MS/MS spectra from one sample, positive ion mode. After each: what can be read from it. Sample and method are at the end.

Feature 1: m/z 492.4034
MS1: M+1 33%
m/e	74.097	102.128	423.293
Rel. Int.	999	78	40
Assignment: Ion formula probably C30H54NO4+. Confidence 0.82. RT 17.7 min. Collision energy 30.

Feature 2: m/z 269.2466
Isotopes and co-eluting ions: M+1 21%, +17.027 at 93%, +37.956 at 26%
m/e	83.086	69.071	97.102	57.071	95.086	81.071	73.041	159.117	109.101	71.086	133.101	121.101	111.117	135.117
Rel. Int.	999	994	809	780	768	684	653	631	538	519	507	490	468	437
ion	C6H11+	C5H9+	C7H13+	C4H9+	C7H11+	C6H9+	-	-	C8H13+	C5H11+	C10H13+	C9H13+	C8H15+	C10H15+
Assignment: Ion formula C17H33O2+; adduct and structure open. Confidence 1.00. RT 17.5 min. Collision energy 30.

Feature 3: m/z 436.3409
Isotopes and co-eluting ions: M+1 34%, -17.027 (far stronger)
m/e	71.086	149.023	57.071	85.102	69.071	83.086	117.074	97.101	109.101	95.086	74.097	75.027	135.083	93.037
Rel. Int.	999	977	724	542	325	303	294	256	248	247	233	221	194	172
ion	C5H11+	C8H5O3+	C4H9+	C6H13+	C5H9+	C6H11+	-	C7H13+	C8H13+	C7H11+	-	-	-	-
Assignment: Ion formula C26H46NO4+; adduct and structure open. Confidence 1.00. RT 17.3 min. Collision energy 30.

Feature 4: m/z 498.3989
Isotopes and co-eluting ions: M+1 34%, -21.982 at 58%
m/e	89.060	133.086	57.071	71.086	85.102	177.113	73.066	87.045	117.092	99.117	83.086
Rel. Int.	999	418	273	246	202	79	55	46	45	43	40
ion	C4H9O2+	C6H13O3+	C4H9+	C5H11+	C6H13+	C8H17O4+	C4H9O+	C4H7O2+	C6H13O2+	C7H15+	C6H11+
Assignment: Ion C25H56NO8+, likely [M+NH4]+ of C25H52O8; structure open. Likely class: Organooxygen compounds. Confidence 0.97. RT 17.1 min. Collision energy 30.
Candidates for C25H52O8 [M+NH4]+, with the chance of each: 47% CCCCCCCCCCCOCCOCCOCCOCCOCCOCCOCCO; 53% not listed

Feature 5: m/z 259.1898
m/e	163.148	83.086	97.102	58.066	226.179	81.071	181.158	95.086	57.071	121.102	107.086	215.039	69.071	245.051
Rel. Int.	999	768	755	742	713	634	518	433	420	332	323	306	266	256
ion	C12H19+	C6H11+	C7H13+	-	-	C6H9+	-	C7H11+	C4H9+	C9H13+	C8H11+	-	C5H9+	-
Assignment: Ion C14H27O4+, likely [M+H]+ of C14H26O4; structure open. Confidence 0.97. RT 16.7 min. Collision energy 30.

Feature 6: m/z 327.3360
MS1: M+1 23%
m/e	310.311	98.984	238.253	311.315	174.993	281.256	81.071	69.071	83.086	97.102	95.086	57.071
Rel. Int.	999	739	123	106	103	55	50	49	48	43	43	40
ion	C20H40NO+	-	C16H32N+	-	-	-	C6H9+	C5H9+	C6H11+	C7H13+	C7H11+	C4H9+
Assignment: Ion formula C20H43N2O+; adduct and structure open. Possibly formed in the source. Confidence 0.95. RT 16.7 min. Collision energy 30.

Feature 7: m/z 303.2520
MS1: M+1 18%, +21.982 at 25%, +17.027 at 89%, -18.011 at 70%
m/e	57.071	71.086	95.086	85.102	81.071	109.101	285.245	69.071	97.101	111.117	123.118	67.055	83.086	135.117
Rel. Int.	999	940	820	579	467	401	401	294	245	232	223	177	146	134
ion	C4H9+	C5H11+	C7H11+	C6H13+	C6H9+	C8H13+	-	C5H9+	C7H13+	C8H15+	C9H15+	C5H7+	C6H11+	-
Assignment: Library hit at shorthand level: MG 14:0 | C17H34O4 | [M+H]+. RT 17.2 min. Collision energy 30.

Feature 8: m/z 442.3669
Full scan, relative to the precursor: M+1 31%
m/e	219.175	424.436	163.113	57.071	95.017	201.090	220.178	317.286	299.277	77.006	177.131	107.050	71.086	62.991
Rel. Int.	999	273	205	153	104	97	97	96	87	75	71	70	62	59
ion	C15H23O+	-	C11H15O+	C4H9+	-	-	-	-	-	-	-	C7H7O+	C5H11+	-
Assignment: Ion C29H48NO2+, likely [M+NH4]+ of C29H44O2; structure open. Likely class: Benzene and substituted derivatives. Confidence 0.98. RT 17.0 min. Collision energy 30.
Candidates for C29H44O2 [M+NH4]+, with the chance of each: 14% Antioxidant 702, CC(C)(C)c1cc(Cc2cc(C(C)(C)C)c(O)c(C(C)(C)C)c2)cc(C(C)(C)C)c1O; 14% CC(C)(C)c1cc(Cc2cc(C(C)(C)C)cc(C(C)(C)C)c2O)c(O)c(C(C)(C)C)c1; 72% not listed

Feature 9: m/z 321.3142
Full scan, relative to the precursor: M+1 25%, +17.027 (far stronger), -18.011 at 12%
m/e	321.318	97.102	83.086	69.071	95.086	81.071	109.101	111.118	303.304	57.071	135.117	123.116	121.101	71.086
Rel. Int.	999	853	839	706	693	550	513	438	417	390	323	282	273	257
ion	C22H41O+ (precursor)	C7H13+	C6H11+	C5H9+	C7H11+	C6H9+	C8H13+	C8H15+	-	C4H9+	C10H15+	C9H15+	C9H13+	C5H11+
Assignment: Ion formula C22H41O+; adduct and structure open. Possibly formed in the source. Confidence 1.00. RT 17.0 min. Collision energy 30.

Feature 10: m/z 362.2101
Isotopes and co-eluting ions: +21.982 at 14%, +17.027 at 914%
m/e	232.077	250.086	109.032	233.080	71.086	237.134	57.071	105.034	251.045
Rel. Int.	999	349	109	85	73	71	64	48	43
ion	C16H10NO+ from *C(=O)C(C#N)=C(c1ccccc1)c1ccccc1	-	-	-	C5H11+	-	C4H9+ from *CCCC	C7H5O+	-
Assignment: [M+H]+ of C24H27NO2: Octocrylene, CCCCC(CC)COC(=O)C(C#N)=C(c1ccccc1)c1ccccc1. Confidence 0.91. RT 17.2 min. Collision energy 30.
Candidates for C24H27NO2 [M+H]+, with the chance of each: 91% Octocrylene, CCCCC(CC)COC(=O)C(C#N)=C(c1ccccc1)c1ccccc1; 9% not listed

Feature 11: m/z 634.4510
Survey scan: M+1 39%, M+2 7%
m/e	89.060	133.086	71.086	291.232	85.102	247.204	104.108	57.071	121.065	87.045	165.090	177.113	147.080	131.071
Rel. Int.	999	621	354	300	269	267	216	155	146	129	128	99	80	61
ion	C4H9O2+	C6H13O3+	C5H11+	-	C6H13+	-	-	C4H9+	C8H9O+	C4H7O2+	-	C8H17O4+	C10H11O+	C6H11O3+
Assignment: Ion formula C33H64NO10+; adduct and structure open. Confidence 1.00. RT 17.2 min. Collision energy 30.

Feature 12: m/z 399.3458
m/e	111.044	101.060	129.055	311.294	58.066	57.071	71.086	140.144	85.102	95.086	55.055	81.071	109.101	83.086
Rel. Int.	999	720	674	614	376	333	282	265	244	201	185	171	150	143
ion	C6H7O2+	C5H9O2+	C6H9O3+	-	-	C4H9+	C5H11+	-	C6H13+	C7H11+	C4H7+	C6H9+	C8H13+	C6H11+
Assignment: Ion C24H47O4+, likely [M+H]+ of C24H46O4; structure open. Likely class: Fatty Acyls. Confidence 0.99. RT 16.8 min. Collision energy 30.
Candidates for C24H46O4 [M+H]+, with the chance of each: 8% 6-octadecoxy-6-oxohexanoic acid, CCCCCCCCCCCCCCCCCCOC(=O)CCCCC(=O)O; 6% 6-(16-methylheptadecoxy)-6-oxohexanoic acid, CC(C)CCCCCCCCCCCCCCCOC(=O)CCCCC(=O)O; 86% not listed

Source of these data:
Organism: Homo sapiens
Instrument: Agilent 6545 QTOF
Material: breast cancer cells
Extract: 80% methanol
Genotype: control (empty vector)
Strain: MDA-MB-231
Run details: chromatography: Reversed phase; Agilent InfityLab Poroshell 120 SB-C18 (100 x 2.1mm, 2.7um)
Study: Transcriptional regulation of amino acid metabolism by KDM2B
